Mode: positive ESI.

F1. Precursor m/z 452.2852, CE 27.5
71.050 24 C4H7O+
81.070 19 C6H9+
91.055 19 C7H7+
93.070 19 C7H9+
105.070 47 C8H9+
107.086 19 C8H11+
109.101 16 C8H13+
133.101 100 C10H13+
219.174 20 C15H23O+
237.185 38 C15H25O2+
Call: Ion C21H42NO9+, likely [M+NH4]+ of C21H38O9; structure open.

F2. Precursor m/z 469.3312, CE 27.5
81.070 52 C6H9+
93.070 53 C7H9+
95.086 78 C7H11+
105.070 52 C8H9+
107.086 82 C8H11+
119.086 94 C9H11+
133.101 65 C10H13+
145.101 56 C11H13+
215.179 100 C16H23+
469.331 84 C30H45O4+ (precursor)
Call: Ion C30H45O4+, likely [M+H]+ of C30H44O4; structure open.
Chance of each structure for C30H44O4 [M+H]+: CC1(C(=O)O)CCC2(C)CCC3(C)C(=C2C1)CC(=O)C1C2(C)CCC(=O)C(C)(C)C2CCC13C (0.07); CC1(C)CCC23CCC4(C)C(CCC5C6(C)CC(=O)C(=O)C(C)(C)C6CCC54C)C2C1OC3=O (0.03); not listed (0.90)

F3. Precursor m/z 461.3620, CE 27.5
57.071 56 C4H9+
69.070 47 C5H9+
81.070 100 C6H9+
95.086 43 C7H11+
137.060 84 C8H9O2+
159.117 40 C12H15+
173.096 69 C12H13O+
187.111 58 C13H15O+
383.330 40 C27H43O+ loss of C2H6O3
443.353 42 C29H47O3+ loss of H2O
Call: Ion formula C29H49O4+; adduct and structure open.

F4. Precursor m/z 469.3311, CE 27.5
81.070 58 C6H9+
93.070 67 C7H9+
95.086 71 C7H11+
105.070 65 C8H9+
107.086 84 C8H11+
119.086 100 C9H11+
133.101 57 C10H13+
145.101 67 C11H13+
175.148 58 C13H19+
469.331 80 C30H45O4+ (precursor)
Call: Ion C30H45O4+, likely [M+H]+ of C30H44O4; structure open.

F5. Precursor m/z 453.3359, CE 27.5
81.070 66 C6H9+
95.086 80 C7H11+
105.070 55 C8H9+
107.086 80 C8H11+
119.086 85 C9H11+
121.101 64 C9H13+
133.101 58 C10H13+
145.101 59 C11H13+
201.163 49 C15H21+
453.336 100 C30H45O3+ (precursor)
Call: Ion formula C30H45O3+; adduct and structure open.

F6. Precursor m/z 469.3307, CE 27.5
81.070 61 C6H9+
93.070 47 C7H9+
95.086 60 C7H11+
105.070 60 C8H9+
107.086 69 C8H11+
119.086 100 C9H11+
121.101 46 C9H13+
133.101 59 C10H13+
145.101 55 C11H13+
201.163 54 C15H21+
Call: Ion C30H45O4+, likely [M+H]+ of C30H44O4; structure open. Likely class: Prenol lipids.
Chance of each structure for C30H44O4 [M+H]+: CC1(C(=O)O)CCC2(C)CCC3(C)C(=C2C1)CC(=O)C1C2(C)CCC(=O)C(C)(C)C2CCC13C (0.08); CC1(C)CCC23CCC4(C)C(CCC5C6(C)CC(=O)C(=O)C(C)(C)C6CCC54C)C2C1OC3=O (0.03); not listed (0.89)

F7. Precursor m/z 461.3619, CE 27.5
55.055 50 C4H7+
57.071 65 C4H9+
69.071 62 C5H9+
71.086 43 C5H11+
81.070 75 C6H9+
95.086 48 C7H11+
137.059 100 C8H9O2+
173.096 50 C12H13O+
187.111 36 C13H15O+
401.340 39
Call: Ion formula C29H49O4+; adduct and structure open.

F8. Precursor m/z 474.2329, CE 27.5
55.055 3
57.071 3
85.029 2
121.028 2
149.023 100 C8H5O3+
167.034 2
205.086 10 C12H13O3+
277.143 5 C16H21O4+
Call: Ion C22H36NO10+, likely [M+NH4]+ of C22H32O10; structure open.

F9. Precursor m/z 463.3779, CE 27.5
55.055 16 C4H7+
57.071 18 C4H9+
69.071 21 C5H9+
71.086 15 C5H11+
83.086 23 C6H11+
92.091 23
97.065 35 C6H9O+
151.075 39 C9H11O2+
169.086 94 C9H13O3+
463.377 100 C29H51O4+ (precursor)
Call: Ion C29H51O4+, likely [M+H]+ of C29H50O4; structure open.
Chance of each structure for C29H50O4 [M+H]+: CC(=O)C12OC(C)(CCCC(C)CCCC(C)CCCC(C)C)CCC1(O)C(=O)C(C)=C2C (0.21); CCCCCCCCCCCCCCCCCCCCC1=C(C)C(=O)C(OC)=C(OC)C1=O (0.04); CCCCCCCCCCCCCCCCCCCC(=O)C1C(=O)C=C(OC)C(C)(C)C1=O (in silico) (0.03); not listed (0.72)

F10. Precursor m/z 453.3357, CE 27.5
83.050 100 C5H7O+
93.070 43 C7H9+
95.086 62 C7H11+
105.070 56 C8H9+
107.086 65 C8H11+
119.085 72 C9H11+
121.101 41 C9H13+
133.101 43 C10H13+
145.101 42 C11H13+
201.163 42 C15H21+
Call: Ion formula C30H45O3+; adduct and structure open.

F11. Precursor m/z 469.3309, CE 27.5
93.070 55 C7H9+
95.086 60 C7H11+
105.070 65 C8H9+
119.086 100 C9H11+
133.101 65 C10H13+
145.101 62 C11H13+
187.148 52 C14H19+
189.164 86 C14H21+
423.326 56 C29H43O2+ loss of CH2O2
469.331 69 C30H45O4+ (precursor)
Call: Ion C30H45O4+, likely [M+H]+ of C30H44O4; structure open.
Chance of each structure for C30H44O4 [M+H]+: CC1(C(=O)O)CCC2(C)CCC3(C)C(=C2C1)CC(=O)C1C2(C)CCC(=O)C(C)(C)C2CCC13C (0.08); CC1(C)CCC23CCC4(C)C(CCC5C6(C)CC(=O)C(=O)C(C)(C)C6CCC54C)C2C1OC3=O (0.03); not listed (0.89)

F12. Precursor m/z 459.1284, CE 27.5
79.055 4
89.039 17 C7H5+
95.049 4 C6H7O+
105.034 24 C7H5O+
107.049 5 C7H7O+
117.034 20 C8H5O+
135.044 44 C8H7O2+
145.028 23 C9H5O2+
163.039 100 C9H7O3+
279.086 2
Call: Ion formula C23H23O10+; adduct and structure open. Likely class: Organooxygen compounds.

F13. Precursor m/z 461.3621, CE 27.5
55.055 44 C4H7+
57.071 80 C4H9+
69.071 73 C5H9+
71.086 41 C5H11+
81.070 80 C6H9+
95.086 62 C7H11+
137.059 100 C8H9O2+
173.096 61 C12H13O+
383.330 44
401.342 39 C27H45O2+ loss of C2H4O2
Call: Ion formula C29H49O4+; adduct and structure open.

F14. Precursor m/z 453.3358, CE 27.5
81.070 40 C6H9+
83.050 100 C5H7O+
93.070 48 C7H9+
95.086 54 C7H11+
105.070 45 C8H9+
107.086 58 C8H11+
119.086 44 C9H11+
121.101 34 C9H13+
133.101 33 C10H13+
453.336 37 C30H45O3+ (precursor)
Call: Ion formula C30H45O3+; adduct and structure open.

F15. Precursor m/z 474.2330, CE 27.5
55.055 5 C4H7+
57.071 16 C4H9+
85.029 2
121.028 2
149.023 100 C8H5O3+
167.034 1
175.075 4 C11H11O2+
203.070 4
205.086 4 C12H13O3+
277.143 17 C16H21O4+
Call: Ion C22H36NO10+, likely [M+NH4]+ of C22H32O10; structure open.

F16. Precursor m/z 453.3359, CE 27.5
81.070 59 C6H9+
95.086 79 C7H11+
105.070 73 C8H9+
107.086 91 C8H11+
119.086 100 C9H11+
121.101 73 C9H13+
133.101 72 C10H13+
145.101 85 C11H13+
201.164 75 C15H21+
407.330 63
Call: Ion formula C30H45O3+; adduct and structure open. Likely class: Prenol lipids.

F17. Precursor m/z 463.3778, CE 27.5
55.055 31 C4H7+
67.055 20 C5H7+
69.071 55 C5H9+
81.070 34 C6H9+
83.086 32 C6H11+
95.086 48 C7H11+
123.081 22 C8H11O+
133.065 38 C9H9O+
151.075 88 C9H11O2+
169.086 100 C9H13O3+
Call: Ion formula C29H51O4+; adduct and structure open.

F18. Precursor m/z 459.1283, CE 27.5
79.055 2
89.039 12 C7H5+
95.049 1
105.034 3
107.049 4 C7H7O+
117.034 17 C8H5O+
135.044 36 C8H7O2+
145.028 21 C9H5O2+
163.039 100 C9H7O3+
Call: Ion formula C23H23O10+; adduct and structure open.

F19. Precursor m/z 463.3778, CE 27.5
55.055 51 C4H7+
57.071 57 C4H9+
69.071 93 C5H9+
81.070 88 C6H9+
93.070 55 C7H9+
95.086 86 C7H11+
105.070 59 C8H9+
107.086 77 C8H11+
109.102 57 C8H13+
445.367 100 C29H49O3+ loss of H2O
Call: Ion C29H51O4+, likely [M+H]+ of C29H50O4; structure open.

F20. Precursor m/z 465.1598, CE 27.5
69.034 34 C4H5O+
81.034 8 C5H5O+
83.050 10 C5H7O+
85.029 13 C4H5O2+
105.034 8 C7H5O+
111.044 8 C6H7O2+
121.028 100 C7H5O2+
129.055 14 C6H9O3+
139.039 40 C7H7O3+
183.086 17 C6H15O6+
Call: Ion formula C19H29O13+; adduct and structure open.

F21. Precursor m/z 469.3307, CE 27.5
95.086 76 C7H11+
105.070 48 C8H9+
107.086 74 C8H11+
119.085 100 C9H11+
133.101 53 C10H13+
145.101 54 C11H13+
189.163 50 C14H21+
203.143 49 C14H19O+
215.143 51 C15H19O+
423.325 51 C29H43O2+ loss of CH2O2
Call: Ion C30H45O4+, likely [M+H]+ of C30H44O4; structure open. Likely class: Prenol lipids.
Chance of each structure for C30H44O4 [M+H]+: CC1(C(=O)O)CCC2(C)CCC3(C)C(=C2C1)CC(=O)C1C2(C)CCC(=O)C(C)(C)C2CCC13C (0.08); CC1(C)CCC23CCC4(C)C(CCC5C6(C)CC(=O)C(=O)C(C)(C)C6CCC54C)C2C1OC3=O (0.03); not listed (0.89)

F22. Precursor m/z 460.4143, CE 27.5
67.055 53 C5H7+
69.071 56 C5H9+
81.070 95 C6H9+
93.070 87 C7H9+
95.086 83 C7H11+
105.070 55 C8H9+
107.086 100 C8H11+
109.101 86 C8H13+
119.086 65 C9H11+
135.117 57 C10H15+
Call: Ion C30H54NO2+, likely [M+NH4]+ of C30H50O2; structure open.
Chance of each structure for C30H50O2 [M+NH4]+: diepoxysqualene, CC(=CCCC=C(C)CCC=C(C)CCC1OC1(C)C)CCC=C(C)CCC1OC1(C)C (0.20); CC(=CCCC=C(C)CCC1OC1(C)C)CCC=C(C)CCC=C(C)CCC1OC1(C)C (0.03); not listed (0.77)

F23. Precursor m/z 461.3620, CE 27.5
55.055 58 C4H7+
57.071 73 C4H9+
69.071 69 C5H9+
81.070 100 C6H9+
83.086 40 C6H11+
95.086 58 C7H11+
127.039 41 C6H7O3+
137.059 66 C8H9O2+
401.341 56 C27H45O2+ loss of C2H4O2
461.361 40 C29H49O4+ (precursor)
Call: Ion formula C29H49O4+; adduct and structure open.

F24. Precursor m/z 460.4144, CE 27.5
67.055 23 C5H7+
69.071 47 C5H9+
81.070 100 C6H9+
93.070 31 C7H9+
95.086 48 C7H11+
105.070 30 C8H9+
107.086 33 C8H11+
109.101 33 C8H13+
119.086 25 C9H11+
121.101 24 C9H13+
Call: Ion C30H54NO2+, likely [M+NH4]+ of C30H50O2; structure open. Likely class: Prenol lipids.
Chance of each structure for C30H50O2 [M+NH4]+: diepoxysqualene, CC(=CCCC=C(C)CCC=C(C)CCC1OC1(C)C)CCC=C(C)CCC1OC1(C)C (0.20); CC(=CCCC=C(C)CCC1OC1(C)C)CCC=C(C)CCC=C(C)CCC1OC1(C)C (0.03); not listed (0.77)

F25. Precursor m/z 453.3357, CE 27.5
81.070 39 C6H9+
83.050 100 C5H7O+
93.070 42 C7H9+
95.086 64 C7H11+
105.070 55 C8H9+
107.086 63 C8H11+
119.085 77 C9H11+
121.101 43 C9H13+
145.101 44 C11H13+
159.116 42 C12H15+
Call: Ion formula C30H45O3+; adduct and structure open.

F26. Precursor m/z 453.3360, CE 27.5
81.070 54 C6H9+
95.086 88 C7H11+
105.070 57 C8H9+
107.086 92 C8H11+
119.086 90 C9H11+
121.101 67 C9H13+
133.101 69 C10H13+
145.101 73 C11H13+
201.163 78 C15H21+
453.336 100 C30H45O3+ (precursor)
Call: Ion formula C30H45O3+; adduct and structure open.

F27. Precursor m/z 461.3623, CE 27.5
55.055 38 C4H7+
57.071 50 C4H9+
69.071 78 C5H9+
81.070 100 C6H9+
93.070 46 C7H9+
95.086 73 C7H11+
107.086 39 C8H11+
109.101 54 C8H13+
151.075 56 C9H11O2+
461.360 49 C29H49O4+ (precursor)
Call: Ion formula C29H49O4+; adduct and structure open.

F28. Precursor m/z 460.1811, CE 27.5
69.034 41 C4H5O+
81.034 46 C5H5O+
85.029 100 C4H5O2+
87.008 45 C3H3O3+
97.029 41 C5H5O2+
109.029 44 C6H5O2+
127.039 52 C6H7O3+
154.062 50 C8H10O3+•
163.075 34 C10H11O2+
195.101 72 C11H15O3+
Call: Ion C20H30NO11+, likely [M+NH4]+ of C20H26O11; structure open.
Chance of each structure for C20H26O11 [M+NH4]+: C=CCc1cc(OC)c(OC2OC(COC(=O)CC(=O)O)C(O)C(O)C2O)c(OC)c1 (in silico) (0.11); not listed (0.89)

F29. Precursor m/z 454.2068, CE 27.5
107.049 20 C7H7O+
145.065 24 C10H9O+
167.070 100 C9H11O3+
173.059 28 C11H9O2+
190.062 23 C11H10O3+•
205.086 25 C12H13O3+
217.086 34 C13H13O3+
315.086 23
330.109 23
383.148 49 C22H23O6+ loss of H9NO3
Call: Ion C22H32NO9+, likely [M+NH4]+ of C22H28O9; structure open.

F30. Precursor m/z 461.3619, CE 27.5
55.055 45 C4H7+
69.071 87 C5H9+
71.050 32 C4H7O+
81.070 78 C6H9+
83.086 41 C6H11+
95.086 62 C7H11+
125.060 100 C7H9O2+
127.039 40 C6H7O3+
137.060 74 C8H9O2+
167.070 31 C9H11O3+
Call: Ion formula C29H49O4+; adduct and structure open.

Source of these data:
Organism listed for the study: Prunus persica
Acquired on: Q Exactive
Study: Reference metabolome of Prunus persica, several tissues, redundant spectra removed
